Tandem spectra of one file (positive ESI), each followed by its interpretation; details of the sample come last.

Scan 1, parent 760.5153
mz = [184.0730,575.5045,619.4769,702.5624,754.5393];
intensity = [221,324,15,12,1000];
assignment = ["","C37H67O4+","","",""]
ID: Lipid: PS 34:2 (C40H74NO10P, [M+H]+). Sum composition; the individual chains are not resolved. Elutes at 5.3 min.

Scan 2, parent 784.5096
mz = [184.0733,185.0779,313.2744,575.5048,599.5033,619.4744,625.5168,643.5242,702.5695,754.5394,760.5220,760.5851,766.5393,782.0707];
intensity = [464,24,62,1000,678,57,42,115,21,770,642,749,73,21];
assignment = ["","","C19H37O3+","C37H67O4+","C39H67O4+","C41H63O4+","C41H69O4+","C41H72O3P+","","","","","",""]
ID: phosphatidylserine; PS 36:4; C42H74NO10P; [M+H]+. Elutes at 5.4 min.

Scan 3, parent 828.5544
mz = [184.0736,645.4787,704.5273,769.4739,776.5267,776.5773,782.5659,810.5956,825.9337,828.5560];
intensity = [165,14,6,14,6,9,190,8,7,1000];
assignment = ["C5H15NO4P+","","","","","","","","","C48H79NO8P+ precursor"]
ID: PC 40:9, C48H78NO8P, [M+H]+; phosphatidylcholine by its class-specific fragments. Elutes at 5.4 min.

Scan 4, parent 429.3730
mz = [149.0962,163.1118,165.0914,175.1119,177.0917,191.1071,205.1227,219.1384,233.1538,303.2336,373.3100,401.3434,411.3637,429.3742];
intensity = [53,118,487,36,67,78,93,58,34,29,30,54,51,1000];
assignment = ["C10H13O+","C11H15O+","C10H13O2+","C12H15O+","C11H13O2+","C12H15O2+","C13H17O2+","C14H19O2+","C15H21O2+","C20H31O2+","C25H41O2+ (loss of C4H8)","C27H45O2+ (loss of C2H4)","C29H47O+ (loss of H2O)","C29H49O2+ precursor"]
ID: Ion formula C29H49O2+; adduct and structure open. Likely class: Prenol lipids. Elutes at 5.5 min.

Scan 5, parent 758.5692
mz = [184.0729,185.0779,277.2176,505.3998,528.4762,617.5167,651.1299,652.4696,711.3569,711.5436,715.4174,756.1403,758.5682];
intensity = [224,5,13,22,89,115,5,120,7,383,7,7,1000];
assignment = ["C5H15NO4P+","","","C28H58O5P+","C35H62NO2+","C39H69O5+","","","","","","","C42H81NO8P+ precursor"]
ID: PC 34:2, C42H80NO8P, [M+H]+; phosphatidylcholine by its class-specific fragments. Elutes at 5.5 min.

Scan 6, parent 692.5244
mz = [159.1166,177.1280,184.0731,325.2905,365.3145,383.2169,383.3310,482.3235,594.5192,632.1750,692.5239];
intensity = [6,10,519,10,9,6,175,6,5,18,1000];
assignment = ["","","C5H15NO4P+","","","","","","","","C37H75NO8P+ precursor"]
ID: PC 29:0, C37H74NO8P, [M+H]+; phosphatidylcholine by its class-specific fragments. Elutes at 5.6 min.

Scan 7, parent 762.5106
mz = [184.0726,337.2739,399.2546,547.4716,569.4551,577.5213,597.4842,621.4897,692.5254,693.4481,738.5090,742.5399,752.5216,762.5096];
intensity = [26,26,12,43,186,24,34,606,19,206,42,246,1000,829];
assignment = ["","","","C35H63O4+","","","","C41H65O4+","","C39H66O8P+ (loss of C4H7N)","","","","C43H73NO8P+ precursor"]
ID: Level 3: PE 38:7 | C43H72NO8P | [M+H]+. Elutes at 5.6 min.

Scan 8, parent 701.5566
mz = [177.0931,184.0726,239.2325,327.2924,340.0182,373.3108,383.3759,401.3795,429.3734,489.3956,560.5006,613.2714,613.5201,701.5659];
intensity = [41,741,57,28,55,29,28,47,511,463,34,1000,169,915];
assignment = ["","C5H15NO4P+","","","","","","C28H49O+","","","","","","C39H78N2O6P+ precursor"]
ID: Fragments are those of a sphingomyelin. Mass fits SM 34:2;O2, C39H77N2O6P, as [M+H]+. Elutes at 5.7 min.

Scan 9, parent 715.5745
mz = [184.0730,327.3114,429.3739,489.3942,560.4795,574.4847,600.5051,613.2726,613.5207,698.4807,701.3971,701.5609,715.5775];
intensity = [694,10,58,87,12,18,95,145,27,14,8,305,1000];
assignment = ["C5H15NO4P+","","","","","","","","","","","C39H78N2O6P+ (loss of CH2)","C40H80N2O6P+ precursor"]
ID: SM 35:2;O2, C40H79N2O6P, [M+H]+; sphingomyelin by its class-specific fragments. Elutes at 5.7 min.

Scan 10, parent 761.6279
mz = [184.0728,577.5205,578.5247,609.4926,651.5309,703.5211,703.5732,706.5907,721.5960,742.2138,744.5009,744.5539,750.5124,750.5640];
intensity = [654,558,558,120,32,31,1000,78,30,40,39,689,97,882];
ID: Unassigned. Elutes at 5.8 min.

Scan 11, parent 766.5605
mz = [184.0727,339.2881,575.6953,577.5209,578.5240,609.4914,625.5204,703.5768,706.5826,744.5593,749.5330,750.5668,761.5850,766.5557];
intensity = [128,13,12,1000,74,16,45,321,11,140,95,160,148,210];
assignment = ["","","","C37H69O4+","","","","","","","C40H78O10P+ (loss of NH3)","","","C40H81NO10P+ precursor"]
ID: [M+NH4]+ of PG 34:1, C40H77O10P (rule-based lipid annotation). Elutes at 5.8 min.

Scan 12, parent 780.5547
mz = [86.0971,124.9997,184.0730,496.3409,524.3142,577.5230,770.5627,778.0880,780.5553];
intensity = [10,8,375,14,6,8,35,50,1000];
assignment = ["","","C5H15NO4P+","","","","","","C44H79NO8P+ precursor"]
ID: [M+H]+ of PC 36:5, C44H78NO8P (rule-based lipid annotation). Elutes at 5.8 min.

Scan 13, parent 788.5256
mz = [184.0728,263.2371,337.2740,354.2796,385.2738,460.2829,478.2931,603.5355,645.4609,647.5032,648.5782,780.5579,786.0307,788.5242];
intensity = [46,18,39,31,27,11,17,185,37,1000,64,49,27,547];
assignment = ["","","","","","","","C39H71O4+","","C43H67O4+","","","","C45H75NO8P+ precursor"]
ID: [M+H]+ of PE 40:8, C45H74NO8P (rule-based lipid annotation). Elutes at 5.9 min.

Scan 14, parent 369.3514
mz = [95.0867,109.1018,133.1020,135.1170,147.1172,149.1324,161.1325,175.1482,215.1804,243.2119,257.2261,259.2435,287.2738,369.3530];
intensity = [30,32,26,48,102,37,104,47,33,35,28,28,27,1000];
assignment = ["","C8H13+","C10H13+","C10H15+","C11H15+","C11H17+","C12H17+","C13H19+","C16H23+","C18H27+","C19H29+","C19H31+","C21H35+ (loss of C6H10)","C27H45+ precursor"]
ID: Ion formula C27H45+; adduct and structure open. Likely class: Steroids and steroid derivatives. Elutes at 6.0 min.

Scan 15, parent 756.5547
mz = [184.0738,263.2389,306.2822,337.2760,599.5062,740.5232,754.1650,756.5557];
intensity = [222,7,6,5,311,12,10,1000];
assignment = ["C5H15NO4P+","","","","C39H67O4+","","","C42H79NO8P+ precursor"]
ID: [M+H]+ of PC 34:3, C42H78NO8P (rule-based lipid annotation). Elutes at 6.0 min.

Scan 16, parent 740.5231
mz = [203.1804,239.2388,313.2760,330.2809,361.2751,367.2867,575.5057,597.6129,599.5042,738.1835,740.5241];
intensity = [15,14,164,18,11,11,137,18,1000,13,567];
assignment = ["","","C22H35N+•","","","","C37H67O4+","","C39H67O4+","","C41H75NO8P+ precursor"]
ID: Level 3: PE 36:4 | C41H74NO8P | [M+H]+. Elutes at 6.4 min.

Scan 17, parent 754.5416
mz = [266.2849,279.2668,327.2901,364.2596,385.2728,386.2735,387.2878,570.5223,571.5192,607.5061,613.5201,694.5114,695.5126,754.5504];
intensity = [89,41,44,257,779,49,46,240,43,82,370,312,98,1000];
assignment = ["C18H36N+","","C20H39O3+","C18H39NO4P+","","","C25H39O3+","","C35H72O3P+","","C40H69O4+","","",""]
ID: Level 3: PE 37:4 | C42H76NO8P | [M+H]+. Elutes at 6.6 min.

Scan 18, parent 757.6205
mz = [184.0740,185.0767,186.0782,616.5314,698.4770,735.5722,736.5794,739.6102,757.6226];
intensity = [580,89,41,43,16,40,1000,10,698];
assignment = ["C5H15NO4P+","","","","","","","","C43H86N2O6P+ precursor"]
ID: Lipid: SM 38:2;O2 (C43H85N2O6P, [M+H]+). Elutes at 6.6 min.

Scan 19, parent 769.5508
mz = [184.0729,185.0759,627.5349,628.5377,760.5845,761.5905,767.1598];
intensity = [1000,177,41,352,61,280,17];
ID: Not annotated. Elutes at 6.7 min.

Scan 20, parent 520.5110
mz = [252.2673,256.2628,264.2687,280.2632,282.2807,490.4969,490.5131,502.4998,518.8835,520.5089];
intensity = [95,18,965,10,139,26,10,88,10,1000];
assignment = ["","","C18H34N+","","C18H36NO+","","","C34H64NO+ (loss of H2O)","","C34H66NO2+ precursor"]
ID: Ion formula C34H66NO2+; adduct and structure open. Likely class: Sphingolipids. Elutes at 6.8 min.

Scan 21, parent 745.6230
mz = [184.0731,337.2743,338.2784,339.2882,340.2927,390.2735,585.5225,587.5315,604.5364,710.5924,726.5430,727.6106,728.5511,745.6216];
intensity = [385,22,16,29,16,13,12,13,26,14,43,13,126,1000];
assignment = ["C5H15NO4P+","C21H37O3+","","C21H39O3+","","","","","","","","","","C42H86N2O6P+ precursor"]
ID: SM 37:1;O2, C42H85N2O6P, [M+H]+; sphingomyelin by its class-specific fragments. Elutes at 6.8 min.

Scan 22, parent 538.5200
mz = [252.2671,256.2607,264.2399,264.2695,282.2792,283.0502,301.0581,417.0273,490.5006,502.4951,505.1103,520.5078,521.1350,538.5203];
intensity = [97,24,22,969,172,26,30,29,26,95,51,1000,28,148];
assignment = ["","","","C18H34N+","C18H36NO+","","","","","","","C34H66NO2+ (loss of H2O)","","C34H68NO3+ precursor"]
ID: Lipid: Cer 18:1;O2/16:0 (C34H67NO3, [M+H]+). Elutes at 6.8 min.

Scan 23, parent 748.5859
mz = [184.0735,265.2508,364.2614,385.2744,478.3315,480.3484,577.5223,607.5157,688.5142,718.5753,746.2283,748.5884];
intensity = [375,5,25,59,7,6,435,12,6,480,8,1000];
assignment = ["C5H15NO4P+","","C18H39NO4P+","C25H37O3+","","","","","","C40H81NO7P+ (loss of CH2O)","","C41H83NO8P+ precursor"]
ID: PC 33:0, C41H82NO8P, [M+H]+; phosphatidylcholine by its class-specific fragments. Elutes at 6.8 min.

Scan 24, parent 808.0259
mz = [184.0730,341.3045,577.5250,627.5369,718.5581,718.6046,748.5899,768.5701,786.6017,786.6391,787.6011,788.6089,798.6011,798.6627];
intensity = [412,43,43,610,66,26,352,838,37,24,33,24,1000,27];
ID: No confident match or formula. Elutes at 6.9 min.

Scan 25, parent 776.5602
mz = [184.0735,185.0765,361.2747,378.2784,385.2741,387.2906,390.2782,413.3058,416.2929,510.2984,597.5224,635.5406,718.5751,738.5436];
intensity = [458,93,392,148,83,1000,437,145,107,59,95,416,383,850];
assignment = ["C5H15NO4P+","","C23H37O3+","","C25H37O3+","C25H39O3+","","C27H41O3+","","C27H45NO6P+","C40H69O3+","C43H71O3+","","C42H77NO7P+ (loss of C3H2)"]
ID: Ion formula C45H79NO7P+; adduct and structure open. Likely class: Glycerophospholipids. Elutes at 6.9 min.

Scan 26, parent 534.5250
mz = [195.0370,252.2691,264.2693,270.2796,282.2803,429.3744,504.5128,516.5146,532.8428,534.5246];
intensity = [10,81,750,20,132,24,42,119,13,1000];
assignment = ["","C17H34N+","C18H34N+","","C18H36NO+","","C34H66NO+ (loss of CH2O)","C35H66NO+ (loss of H2O)","","C35H68NO2+ precursor"]
ID: Ion formula C35H68NO2+; adduct and structure open. Likely class: Sphingolipids. Elutes at 7.1 min.

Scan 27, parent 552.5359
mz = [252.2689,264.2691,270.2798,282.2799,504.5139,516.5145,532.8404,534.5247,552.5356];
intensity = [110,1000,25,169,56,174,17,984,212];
assignment = ["C17H34N+","C18H34N+","","C18H36NO+","C34H66NO+ (loss of CH4O2)","C35H66NO+ (loss of 2 H2O)","","C35H68NO2+ (loss of H2O)","C35H70NO3+ precursor"]
ID: ceramide; Cer 18:1;O2/17:0; C35H69NO3; [M+H]+. Double-bond positions are not determined. Elutes at 7.1 min.

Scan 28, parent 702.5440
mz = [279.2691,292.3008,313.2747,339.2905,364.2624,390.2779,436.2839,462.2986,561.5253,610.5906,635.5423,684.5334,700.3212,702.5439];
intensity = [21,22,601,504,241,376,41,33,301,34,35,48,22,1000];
assignment = ["","","C19H37O3+","C21H39O3+","","C20H41NO4P+","C21H43NO6P+","C23H45NO6P+","C37H69O3+","","","C39H75NO6P+ (loss of H2O)","","C39H77NO7P+ precursor"]
ID: Ion formula C39H77NO7P+; adduct and structure open. Likely class: Glycerophospholipids. Elutes at 7.1 min.

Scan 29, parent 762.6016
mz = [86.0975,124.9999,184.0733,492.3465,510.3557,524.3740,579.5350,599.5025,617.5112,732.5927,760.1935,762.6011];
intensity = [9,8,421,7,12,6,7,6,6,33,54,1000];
assignment = ["","","C5H15NO4P+","","","","","","","C41H83NO7P+ (loss of CH2O)","","C42H85NO8P+ precursor"]
ID: [M+H]+ of PC 34:0, C42H84NO8P (rule-based lipid annotation). Elutes at 7.3 min.

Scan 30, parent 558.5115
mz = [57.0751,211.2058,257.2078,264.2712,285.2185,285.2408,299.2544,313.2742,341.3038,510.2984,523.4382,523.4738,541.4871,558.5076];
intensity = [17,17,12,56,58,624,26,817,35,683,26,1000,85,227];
assignment = ["","","","","","","","C19H37O3+","","","","C33H63O4+ (loss of H2O + NH3)","","C33H68NO5+ precursor"]
ID: Lipid: DG 14:0_16:0 (C33H64O5, [M+NH4]+). Elutes at 7.3 min.

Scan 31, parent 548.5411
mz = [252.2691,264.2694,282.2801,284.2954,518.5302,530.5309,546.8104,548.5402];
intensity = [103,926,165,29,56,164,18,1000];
assignment = ["C17H34N+","C18H34N+","C18H36NO+","","C35H68NO+ (loss of CH2O)","C36H68NO+ (loss of H2O)","","C36H70NO2+ precursor"]
ID: Ion formula C36H70NO2+; adduct and structure open. Likely class: Sphingolipids. Elutes at 7.4 min.

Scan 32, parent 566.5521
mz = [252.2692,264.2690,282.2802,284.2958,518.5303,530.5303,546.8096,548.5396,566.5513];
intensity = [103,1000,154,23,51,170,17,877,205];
assignment = ["C17H34N+","C18H34N+","C18H36NO+","","C35H68NO+ (loss of CH4O2)","C36H68NO+ (loss of 2 H2O)","","C36H70NO2+ (loss of H2O)","C36H72NO3+ precursor"]
ID: ceramide; Cer 18:1;O2/18:0; C36H71NO3; [M+H]+. Elutes at 7.4 min.

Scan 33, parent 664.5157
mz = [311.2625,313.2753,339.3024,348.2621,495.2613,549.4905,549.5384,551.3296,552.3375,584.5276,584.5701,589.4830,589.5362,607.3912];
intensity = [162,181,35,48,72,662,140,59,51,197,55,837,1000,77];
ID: Not annotated. Elutes at 7.5 min.

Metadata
Sample origin: Rattus norvegicus
Study design: Rats received bilateral rotator cuff tears of the supraspinatus muscle. Muscle lipidomes were profiled at 0, 10, 30 and 60 days after surgery to follow changes over time.
Preparation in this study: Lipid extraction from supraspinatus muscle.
Setting: left shoulder
Material: supraspinatus muscle
Time: 30 days after surgery
Health: rotator cuff tear
Project: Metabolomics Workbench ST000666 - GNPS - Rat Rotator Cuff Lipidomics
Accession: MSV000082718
